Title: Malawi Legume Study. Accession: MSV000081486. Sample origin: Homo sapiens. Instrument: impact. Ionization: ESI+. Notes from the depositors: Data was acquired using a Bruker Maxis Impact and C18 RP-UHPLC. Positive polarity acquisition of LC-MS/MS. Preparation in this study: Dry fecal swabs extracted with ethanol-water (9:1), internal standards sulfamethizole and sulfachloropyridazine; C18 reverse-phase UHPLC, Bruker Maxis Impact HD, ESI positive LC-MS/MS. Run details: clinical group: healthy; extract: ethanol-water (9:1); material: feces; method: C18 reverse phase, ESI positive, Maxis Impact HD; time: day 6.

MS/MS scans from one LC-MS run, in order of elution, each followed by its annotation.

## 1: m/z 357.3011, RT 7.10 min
81.071|144 C6H9+
83.087|72 C6H11+
85.102|58 C6H13+
95.017|55
95.088|170
97.065|84 C6H9O+
97.101|82 C7H13+
98.071|46
98.104|43
109.101|214 C8H13+
111.082|53 C7H11O+
121.103|250 C9H13+
135.119|67
139.103|50
149.131|176 C11H17+
153.048|55
163.155|81
185.158|89
203.052|58
213.182|70
227.212|70
247.244|279 C18H31+
265.205|70
265.255|999 C18H33O+ (C3H8O3 lost)
266.071|53
266.128|45
266.250|69
283.221|50
333.673|46
338.344|65
339.255|86
339.290|766 C21H39O3+ (H2O lost)
339.351|62
340.295|89
355.277|63
357.298|165 precursor
Annotation: Tentative: MG 18:1 (C21H40O4, [M+H]+). The chain is known only by its carbons and double bonds. Compound class: monoacylglycerol.

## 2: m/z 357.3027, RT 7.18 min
79.058|140
85.102|103 C6H13+
86.104|67
95.085|155 C7H11+
97.070|95
97.102|320 C7H13+
109.102|115 C8H13+
121.034|95
121.102|164 C9H13+
123.117|70 C9H15+
125.106|83
125.136|135
129.978|70
135.119|232
138.132|77
139.114|81
149.067|106
153.129|97 C10H17O+
157.103|65 C12H13+
157.120|72
163.149|72 C12H19+
165.167|101
171.135|72
177.166|74
186.103|99
247.243|232 C18H31+
265.199|99
265.256|999 C18H33O+ (C3H8O3 lost)
266.258|283
267.271|95 C18H35O+ (C3H6O3 lost)
283.275|83
284.272|90
338.352|67
339.291|508 C21H39O3+ (H2O lost)
340.295|175
355.278|135
Annotation: C21H41O4+; most likely C21H40O4 as [M+H]+. No structure assigned. Likely class: Glycerolipids. Confidence 0.93.

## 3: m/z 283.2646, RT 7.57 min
81.071|248 C6H9+
83.087|402 C6H11+
85.065|276 C5H9O+
85.102|237 C6H13+
93.071|156 C7H9+
95.085|159 C7H11+
97.067|458
97.101|444 C7H13+
107.089|148
109.100|151 C8H13+
111.085|204
111.118|181 C8H15+
116.078|276
121.105|167
123.119|128 C9H15+
125.101|170
129.092|343 C7H13O2+
135.116|285 C10H15+
139.115|173
139.153|142
149.134|237 C11H17+
153.131|251
155.180|128 C11H23+
157.128|156
163.153|301
167.147|377
177.164|131
181.161|148
191.185|296
195.175|455 C13H23O+ (C5H12O lost)
241.227|140
247.242|698 C18H31+ (2 H2O lost)
248.246|142
265.254|999 C18H33O+ (H2O lost)
266.264|254
283.263|307 precursor
Annotation: Composition C18H35O2+; not identified further. Confidence 1.00.
